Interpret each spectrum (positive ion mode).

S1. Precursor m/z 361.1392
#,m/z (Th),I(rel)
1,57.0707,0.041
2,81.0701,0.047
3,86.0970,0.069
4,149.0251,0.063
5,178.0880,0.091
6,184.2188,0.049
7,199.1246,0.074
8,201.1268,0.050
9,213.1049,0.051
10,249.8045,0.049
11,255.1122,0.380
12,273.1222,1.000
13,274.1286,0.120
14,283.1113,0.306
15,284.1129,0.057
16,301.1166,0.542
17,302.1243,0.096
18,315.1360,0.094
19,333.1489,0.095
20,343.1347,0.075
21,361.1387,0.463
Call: Ion C18H21N2O6+, likely [M+H]+ of C18H20N2O6; structure open. (p = 0.95). RT = 2.3 min.
Annotated peaks: 57.0707 C4H9+; 81.0701 C6H9+; 86.0970 C5H12N+; 201.1268 C14H17O+ loss of C4H4N2O5; 255.1122 C15H15N2O2+ loss of C3H6O4; 273.1222 C15H17N2O3+ loss of C3H4O3; 301.1166 C16H17N2O4+ loss of C2H4O2; 315.1360 C17H19N2O4+ loss of CH2O2; 361.1387 precursor
Possible structures for C18H20N2O6 [M+H]+ (probability): CC1=C(CCC(=O)O)C(=Cc2[nH]c(C=O)c(C)c2CCC(=O)O)NC1=O (in silico), p=0.09; Cc1c(-c2[nH]c(C=O)c(CCC(=O)O)c2C)[nH]c(C=O)c1CCC(=O)O (in silico), p=0.03; Cc1c(C=O)[nH]c(-c2[nH]c(C=O)c(C)c2CCC(=O)O)c1CCC(=O)O (in silico), p=0.03; other, p=0.85

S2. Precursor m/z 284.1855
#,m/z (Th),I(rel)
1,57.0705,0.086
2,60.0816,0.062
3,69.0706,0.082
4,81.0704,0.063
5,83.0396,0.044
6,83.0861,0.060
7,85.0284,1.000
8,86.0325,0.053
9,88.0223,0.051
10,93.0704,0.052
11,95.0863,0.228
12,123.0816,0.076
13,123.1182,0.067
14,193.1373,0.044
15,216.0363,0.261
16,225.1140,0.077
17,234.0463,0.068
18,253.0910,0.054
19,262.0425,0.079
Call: [M+H]+ of CAR 8:2, C15H25NO4 (rule-based lipid annotation). RT = 2.3 min.
Annotated peaks: 57.0705 C4H9+; 60.0816 C3H10N+; 69.0706 C5H9+; 81.0704 C6H9+; 83.0861 C6H11+; 85.0284 C4H5O2+ loss of C11H21NO2; 93.0704 C7H9+ loss of C8H17NO4; 95.0863 C7H11+ loss of C8H15NO4

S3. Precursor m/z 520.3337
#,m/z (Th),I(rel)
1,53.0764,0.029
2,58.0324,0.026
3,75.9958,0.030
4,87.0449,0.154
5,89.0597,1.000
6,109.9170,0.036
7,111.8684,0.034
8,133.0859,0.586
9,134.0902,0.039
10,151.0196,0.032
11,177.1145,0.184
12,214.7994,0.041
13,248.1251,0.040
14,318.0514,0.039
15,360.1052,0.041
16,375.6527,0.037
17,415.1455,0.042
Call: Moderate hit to undecaethylene glycol, OCCOCCOCCOCCOCCOCCOCCOCCOCCOCCOCCO; C22H46O12 as [M+NH4]+. The formula is firmer than the structure. Belongs to Organooxygen compounds. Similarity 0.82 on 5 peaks. RT = 2.3 min.
Annotated peaks: 87.0449 C4H7O2+; 89.0597 C4H9O2+; 133.0859 C6H13O3+; 177.1145 C11H15NO+•

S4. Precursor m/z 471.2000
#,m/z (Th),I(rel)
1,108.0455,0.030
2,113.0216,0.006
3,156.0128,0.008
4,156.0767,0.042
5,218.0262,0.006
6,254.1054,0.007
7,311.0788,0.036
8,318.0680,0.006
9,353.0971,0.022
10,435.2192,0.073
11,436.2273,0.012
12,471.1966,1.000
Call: No annotation. RT = 2.3 min

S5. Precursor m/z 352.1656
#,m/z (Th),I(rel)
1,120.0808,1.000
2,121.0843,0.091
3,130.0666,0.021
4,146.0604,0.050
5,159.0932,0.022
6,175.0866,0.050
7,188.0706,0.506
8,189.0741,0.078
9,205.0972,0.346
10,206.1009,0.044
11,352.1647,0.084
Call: [M+H]+, C20H21N3O3, NC(Cc1ccccc1)C(=O)NC(Cc1c[nH]c2ccccc12)C(=O)O, H-phe-trp-oh [level 2]. Belongs to Organic acids and derivatives > Carboxylic acids and derivatives. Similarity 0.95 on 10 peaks. RT = 2.4 min.
Annotated peaks: 120.0808 C8H10N+ phenylalanine immonium; 146.0604 C9H8NO+; 175.0866 C10H11N2O+ loss of C10H11NO2; 188.0706 C11H10NO2+ loss of C9H12N2O; 205.0972 C11H13N2O2+ loss of C9H9NO; 352.1647 precursor

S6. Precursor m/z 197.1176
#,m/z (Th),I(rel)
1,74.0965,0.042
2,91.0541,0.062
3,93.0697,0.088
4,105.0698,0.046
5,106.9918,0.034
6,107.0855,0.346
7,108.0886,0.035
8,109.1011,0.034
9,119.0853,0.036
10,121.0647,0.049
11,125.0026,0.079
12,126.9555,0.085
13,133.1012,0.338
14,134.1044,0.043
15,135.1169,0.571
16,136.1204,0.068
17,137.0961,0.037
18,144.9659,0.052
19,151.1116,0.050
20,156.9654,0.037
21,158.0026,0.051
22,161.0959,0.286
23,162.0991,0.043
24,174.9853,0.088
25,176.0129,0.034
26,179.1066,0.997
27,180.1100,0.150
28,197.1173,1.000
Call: [M+H]+ of Loliolide (C11H16O3); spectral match. CC1(C)CC(O)CC2(C)OC(=O)C=C12. Compound class: Benzofurans. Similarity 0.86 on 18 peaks. RT = 2.4 min.
Annotated peaks: 91.0541 C7H7+ loss of C4H10O3; 93.0697 C7H9+ loss of C4H8O3; 105.0698 C8H9+ loss of C3H8O3; 107.0855 C8H11+ loss of C3H6O3; 109.1011 C8H13+ loss of C3H4O3; 119.0853 C9H11+ loss of C2H6O3; 121.0647 C8H9O+ loss of C3H8O2; 133.1012 C10H13+ loss of CH2O2 + H2O; 135.1169 C10H15+ loss of CH2O3; 137.0961 C9H13O+ loss of C2H4O2; 151.1116 C10H15O+ loss of CH2O2; 161.0959 C11H13O+ loss of 2 H2O; 179.1066 C11H15O2+ loss of H2O; 197.1173 precursor

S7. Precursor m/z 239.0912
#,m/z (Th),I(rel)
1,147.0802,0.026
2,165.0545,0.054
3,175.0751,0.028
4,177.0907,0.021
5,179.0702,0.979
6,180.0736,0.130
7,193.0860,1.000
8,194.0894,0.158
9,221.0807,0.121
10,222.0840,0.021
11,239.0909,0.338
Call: Ion C12H15O5+, likely [M+H]+ of C12H14O5; structure open. (p = 0.79). RT = 2.4 min.
Annotated peaks: 165.0545 C9H9O3+ loss of C3H6O2; 179.0702 C10H11O3+ loss of C2H4O2; 193.0860 C11H13O3+ loss of CH2O2; 221.0807 C12H13O4+ loss of H2O; 239.0909 precursor
Possible structures for C12H14O5 [M+H]+ (probability): 3-carboxy-4-methyl-5-propylene-2-furanpropanoic acid, CC=Cc1oc(CCC(=O)O)c(C(=O)O)c1C, p=0.40; 3,4-dimethyl-5-carboxyethyl-2-furanacrylic acid, Cc1c(C=CC(=O)O)oc(CCC(=O)O)c1C, p=0.05; other, p=0.55

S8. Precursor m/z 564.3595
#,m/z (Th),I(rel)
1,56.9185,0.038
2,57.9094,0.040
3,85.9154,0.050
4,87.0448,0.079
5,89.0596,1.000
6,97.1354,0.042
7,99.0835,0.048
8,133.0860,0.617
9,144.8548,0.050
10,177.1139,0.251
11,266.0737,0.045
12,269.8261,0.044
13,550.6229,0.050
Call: Composition C24H54NO13+; not identified further. Likely class: Organooxygen compounds. (p = 1.00). RT = 2.4 min.
Annotated peaks: 87.0448 C4H7O2+; 89.0596 C4H9O2+; 133.0860 C6H13O3+; 177.1139 C11H15NO+•

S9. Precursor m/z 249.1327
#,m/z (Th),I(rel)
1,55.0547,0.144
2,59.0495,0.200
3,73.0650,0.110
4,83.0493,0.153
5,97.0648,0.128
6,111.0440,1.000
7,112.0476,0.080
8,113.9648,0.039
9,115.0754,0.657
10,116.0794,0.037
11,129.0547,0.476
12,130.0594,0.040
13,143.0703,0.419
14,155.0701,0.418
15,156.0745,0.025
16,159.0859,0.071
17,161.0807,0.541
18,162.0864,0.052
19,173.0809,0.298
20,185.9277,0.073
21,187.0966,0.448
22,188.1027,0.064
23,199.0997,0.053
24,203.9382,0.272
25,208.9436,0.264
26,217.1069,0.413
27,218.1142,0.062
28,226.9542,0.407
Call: Ion C11H21O6+, likely [M+H]+ of C11H20O6; structure open. (p = 0.95). RT = 2.4 min.
Annotated peaks: 55.0547 C4H7+ loss of C7H14O6; 59.0495 C3H7O+ loss of C8H14O5; 73.0650 C4H9O+ loss of C7H12O5; 83.0493 C5H7O+ loss of C6H14O5; 97.0648 C6H9O+ loss of C5H12O5; 111.0440 C6H7O2+ loss of C5H14O4; 115.0754 C6H11O2+ loss of C5H10O4; 129.0547 C6H9O3+ loss of C5H12O3; 143.0703 C7H11O3+ loss of C4H10O3; 155.0701 C8H11O3+ loss of C3H10O3; 161.0807 C7H13O4+ loss of C4H8O2; 173.0809 C8H13O4+ loss of C3H8O2; 187.0966 C9H15O4+ loss of C2H6O2; 217.1069 C10H17O5+ loss of CH4O
Possible structures for C11H20O6 [M+H]+ (probability): 6-O-[2-(2-hydroxyethoxy)ethyl] 1-O-methyl hexanedioate, COC(=O)CCCCC(=O)OCCOCCO (in silico), p=0.07; O=C(O)CCCCCC(=O)OCCOCCO (in silico), p=0.04; COCCOC(=O)CCCCC(=O)OCCO (in silico), p=0.03; other, p=0.86

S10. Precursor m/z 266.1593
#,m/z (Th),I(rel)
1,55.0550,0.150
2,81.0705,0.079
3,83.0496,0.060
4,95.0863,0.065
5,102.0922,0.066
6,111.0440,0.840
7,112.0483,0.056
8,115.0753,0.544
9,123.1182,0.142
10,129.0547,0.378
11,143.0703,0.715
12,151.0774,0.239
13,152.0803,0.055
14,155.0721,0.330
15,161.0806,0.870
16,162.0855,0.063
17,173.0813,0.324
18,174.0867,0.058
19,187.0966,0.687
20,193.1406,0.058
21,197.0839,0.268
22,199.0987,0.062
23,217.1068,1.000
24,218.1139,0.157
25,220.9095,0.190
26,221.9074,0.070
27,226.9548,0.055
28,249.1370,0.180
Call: Ion C11H24NO6+, likely [M+NH4]+ of C11H20O6; structure open. (p = 0.98). RT = 2.4 min.
Annotated peaks: 55.0550 C4H7+; 81.0705 C6H9+ loss of C5H15NO6; 83.0496 C5H7O+ loss of C6H17NO5; 95.0863 C7H11+ loss of C4H13NO6; 111.0440 C6H7O2+ loss of C5H17NO4; 115.0753 C6H11O2+ loss of C5H13NO4; 129.0547 C6H9O3+ loss of C5H15NO3; 143.0703 C7H11O3+ loss of C4H13NO3; 161.0806 C7H13O4+ loss of C4H11NO2; 173.0813 C8H13O4+ loss of C3H11NO2; 187.0966 C9H15O4+ loss of C2H9NO2; 217.1068 C10H17O5+ loss of CH7NO
Possible structures for C11H20O6 [M+NH4]+ (probability): O=C(O)CCCCCC(=O)OCCOCCO (in silico), p=0.09; 6-O-[2-(2-hydroxyethoxy)ethyl] 1-O-methyl hexanedioate, COC(=O)CCCCC(=O)OCCOCCO (in silico), p=0.04; COCCOC(=O)CCCCC(=O)OCCO (in silico), p=0.03; other, p=0.84

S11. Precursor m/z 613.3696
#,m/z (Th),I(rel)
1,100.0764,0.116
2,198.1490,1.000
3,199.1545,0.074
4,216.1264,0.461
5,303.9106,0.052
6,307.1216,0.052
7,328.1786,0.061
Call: Unknown. RT = 2.6 min

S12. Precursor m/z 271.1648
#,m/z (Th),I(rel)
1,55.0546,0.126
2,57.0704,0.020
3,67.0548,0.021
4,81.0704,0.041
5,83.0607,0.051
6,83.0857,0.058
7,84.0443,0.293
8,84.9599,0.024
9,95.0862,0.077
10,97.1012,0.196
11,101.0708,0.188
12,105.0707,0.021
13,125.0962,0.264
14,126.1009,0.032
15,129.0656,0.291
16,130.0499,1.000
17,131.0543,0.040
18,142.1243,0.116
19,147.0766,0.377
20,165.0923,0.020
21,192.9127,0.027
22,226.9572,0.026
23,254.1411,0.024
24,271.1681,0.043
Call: Ion C13H23N2O4+, likely [M+H]+ of C13H22N2O4; structure open. Likely class: Carboxylic acids and derivatives. (p = 0.91). RT = 2.6 min.
Annotated peaks: 55.0546 C4H7+; 81.0704 C6H9+ loss of C7H14N2O4; 83.0607 C4H7N2+ loss of C9H16O4; 83.0857 C6H11+ loss of C7H12N2O4; 84.0443 C4H6NO+ loss of C9H17NO3; 95.0862 C7H11+ loss of C6H12N2O4; 97.1012 C7H13+ loss of C6H10N2O4; 101.0708 C4H9N2O+ loss of C9H14O3; 125.0962 C8H13O+ loss of C5H10N2O3; 129.0656 C5H9N2O2+ loss of C8H14O2; 130.0499 C5H8NO3+ loss of C8H15NO; 147.0766 C5H11N2O3+ loss of C8H12O; 271.1681 precursor

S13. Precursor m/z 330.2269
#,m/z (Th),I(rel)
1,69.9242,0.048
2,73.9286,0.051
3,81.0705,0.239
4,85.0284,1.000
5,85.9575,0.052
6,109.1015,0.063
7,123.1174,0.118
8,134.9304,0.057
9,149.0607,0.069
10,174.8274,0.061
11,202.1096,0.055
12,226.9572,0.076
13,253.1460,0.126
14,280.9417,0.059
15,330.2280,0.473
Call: Composition C17H32NO5+; not identified further. Likely class: Fatty Acyls. (p = 1.00). RT = 2.7 min.
Annotated peaks: 81.0705 C6H9+; 85.0284 C4H5O2+; 109.1015 C8H13+; 123.1174 C9H15+; 149.0607 C9H9O2+ loss of C8H23NO3; 330.2280 precursor

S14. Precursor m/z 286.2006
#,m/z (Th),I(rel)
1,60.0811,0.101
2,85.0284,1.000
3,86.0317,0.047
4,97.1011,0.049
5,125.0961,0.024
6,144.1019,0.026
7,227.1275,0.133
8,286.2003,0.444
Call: Composition C15H28NO4+; not identified further. Likely class: Fatty Acyls. (p = 1.00). RT = 2.7 min.
Annotated peaks: 60.0811 C3H10N+; 85.0284 C4H5O2+; 97.1011 C7H13+ loss of C8H15NO4; 227.1275 C12H19O4+ loss of C3H9N; 286.2003 precursor

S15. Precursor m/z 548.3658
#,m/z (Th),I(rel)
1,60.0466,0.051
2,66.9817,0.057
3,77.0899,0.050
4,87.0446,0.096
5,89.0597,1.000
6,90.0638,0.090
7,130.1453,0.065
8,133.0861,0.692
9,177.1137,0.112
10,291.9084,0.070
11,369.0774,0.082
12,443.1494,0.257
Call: Ion C24H54NO12+, likely [M+NH4]+ of C24H50O12; structure open. Likely class: Organooxygen compounds. (p = 0.90). RT = 2.7 min.
Annotated peaks: 87.0446 C4H7O2+; 89.0597 C4H9O2+; 133.0861 C6H13O3+; 177.1137 C11H15NO+•
Possible structures for C24H50O12 [M+NH4]+ (probability): OCCOCCOCCOCCOCCOCCCCOCCOCCOCCOCCOCCO (in silico), p=0.09; CCC(COCCOCCOCCO)(COCCOCCOCCO)COCCOCCOCCO, p=0.07; CCOCCOCCOCCOCCOCCOCCOCCOCCOCCOCCOCCO (in silico), p=0.03; other, p=0.81

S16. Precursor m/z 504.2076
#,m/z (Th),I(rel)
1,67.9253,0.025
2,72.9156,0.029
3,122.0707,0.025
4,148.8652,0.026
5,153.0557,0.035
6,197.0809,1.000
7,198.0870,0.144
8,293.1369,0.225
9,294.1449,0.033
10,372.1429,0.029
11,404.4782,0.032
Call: Ion C22H34NO12+, likely [M+NH4]+ of C22H30O12; structure open. (p = 0.98). RT = 2.7 min.
Annotated peaks: 197.0809 C10H13O4+; 293.1369 C16H21O5+

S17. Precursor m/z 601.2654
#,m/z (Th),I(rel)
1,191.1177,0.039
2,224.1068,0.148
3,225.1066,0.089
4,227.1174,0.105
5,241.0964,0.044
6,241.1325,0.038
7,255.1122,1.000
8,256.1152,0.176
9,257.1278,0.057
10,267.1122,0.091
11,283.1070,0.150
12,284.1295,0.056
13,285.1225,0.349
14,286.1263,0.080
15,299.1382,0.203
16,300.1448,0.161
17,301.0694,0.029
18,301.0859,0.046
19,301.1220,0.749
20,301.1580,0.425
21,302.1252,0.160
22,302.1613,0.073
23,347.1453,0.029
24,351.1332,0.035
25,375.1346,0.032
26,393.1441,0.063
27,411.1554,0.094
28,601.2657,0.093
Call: Ion C33H37N4O7+, likely [M+H]+ of C33H36N4O7; structure open. Likely class: Tetrapyrroles and derivatives. (p = 0.97). RT = 2.8 min.
Annotated peaks: 224.1068 C15H14NO+; 225.1066 C7H17N2O6+; 227.1174 C14H15N2O+; 241.0964 C14H13N2O2+; 255.1122 C15H15N2O2+; 257.1278 C15H17N2O2+; 267.1122 C16H15N2O2+; 283.1070 C16H15N2O3+; 284.1295 C17H18NO3+; 285.1225 C16H17N2O3+; 299.1382 C17H19N2O3+; 300.1448 C14H22NO6+; 301.0859 C20H13O3+; 301.1220 C21H17O2+; 301.1580 C22H21O+; 393.1441 C22H21N2O5+; 411.1554 C22H23N2O6+ loss of C11H14N2O; 601.2657 precursor

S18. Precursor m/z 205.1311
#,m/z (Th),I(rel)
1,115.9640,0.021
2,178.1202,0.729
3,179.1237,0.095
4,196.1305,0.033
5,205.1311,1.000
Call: Composition C10H18N2NaO+; not identified further. (p = 0.94). RT = 2.8 min.
Annotated peaks: 178.1202 C9H17NNaO+ loss of HCN; 205.1311 precursor

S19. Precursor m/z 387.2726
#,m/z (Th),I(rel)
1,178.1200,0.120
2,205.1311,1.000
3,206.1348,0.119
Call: Composition C20H36N4NaO2+; not identified further. (p = 0.98). RT = 2.8 min.
Annotated peaks: 178.1200 C9H17NNaO+; 205.1311 C10H18N2NaO+ loss of C10H18N2O

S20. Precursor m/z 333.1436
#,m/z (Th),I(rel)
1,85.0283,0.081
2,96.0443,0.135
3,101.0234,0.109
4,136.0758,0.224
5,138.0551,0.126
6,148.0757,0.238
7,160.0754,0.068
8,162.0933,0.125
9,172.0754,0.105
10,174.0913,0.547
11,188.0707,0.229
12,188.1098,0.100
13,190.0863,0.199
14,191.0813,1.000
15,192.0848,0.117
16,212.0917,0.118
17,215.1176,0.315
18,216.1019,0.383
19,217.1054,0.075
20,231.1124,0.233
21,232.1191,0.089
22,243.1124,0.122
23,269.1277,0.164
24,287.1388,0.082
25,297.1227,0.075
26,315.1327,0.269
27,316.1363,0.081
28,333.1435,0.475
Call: Ion C17H21N2O5+, likely [M+H]+ of C17H20N2O5; structure open. (p = 0.87). RT = 2.8 min.
Annotated peaks: 85.0283 C4H5O2+; 96.0443 C5H6NO+; 101.0234 C4H5O3+; 136.0758 C8H10NO+ loss of C9H11NO4; 138.0551 C7H8NO2+ loss of C10H13NO3; 148.0757 C9H10NO+ loss of C8H11NO4; 160.0754 C10H10NO+ loss of C7H11NO4; 172.0754 C11H10NO+ loss of C6H11NO4; 174.0913 C11H12NO+ loss of C6H9NO4; 188.0707 C11H10NO2+ loss of C6H11NO3; 190.0863 C11H12NO2+ loss of C6H9NO3; 191.0813 C10H11N2O2+ loss of C7H10O3; 212.0917 C10H14NO4+ loss of C7H7NO; 215.1176 C13H15N2O+ loss of C4H6O4; 216.1019 C13H14NO2+ loss of C4H7NO3; 231.1124 C13H15N2O2+ loss of C4H6O3; 243.1124 C14H15N2O2+ loss of C3H6O3; 269.1277 C16H17N2O2+ loss of CH2O2 + H2O; 287.1388 C16H19N2O3+ loss of CH2O2; 297.1227 C17H17N2O3+ loss of 2 H2O; 315.1327 C17H19N2O4+ loss of H2O; 333.1435 precursor

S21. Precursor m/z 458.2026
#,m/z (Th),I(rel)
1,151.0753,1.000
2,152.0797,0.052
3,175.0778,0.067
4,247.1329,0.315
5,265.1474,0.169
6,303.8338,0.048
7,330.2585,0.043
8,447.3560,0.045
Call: Ion C21H32NO10+, likely [M+NH4]+ of C21H28O10; structure open. Likely class: Organooxygen compounds. (p = 0.98). RT = 2.9 min.
Annotated peaks: 151.0753 C9H11O2+; 247.1329 C15H19O3+; 265.1474 C18H19NO+•
Possible structures for C21H28O10 [M+NH4]+ (probability): gamma-CEHC glucuronide, Cc1c(OC2OC(C(=O)O)C(O)C(O)C2O)cc2c(c1C)OC(C)(CCC(=O)O)CC2, p=0.45; other, p=0.55

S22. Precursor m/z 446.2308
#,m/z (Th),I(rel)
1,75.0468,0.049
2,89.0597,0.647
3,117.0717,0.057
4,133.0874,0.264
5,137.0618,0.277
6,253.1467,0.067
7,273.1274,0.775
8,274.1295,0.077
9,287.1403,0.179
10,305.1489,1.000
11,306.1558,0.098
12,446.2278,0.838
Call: No annotation. RT = 2.9 min

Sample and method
Organism or sample type: Homo sapiens
Instrument: Q Exactive
Preparation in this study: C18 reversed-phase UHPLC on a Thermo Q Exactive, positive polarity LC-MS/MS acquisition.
Method: C18 RP-UHPLC, positive mode, Q Exactive
Material: blood plasma
Title: ONR HumanStudy
Repository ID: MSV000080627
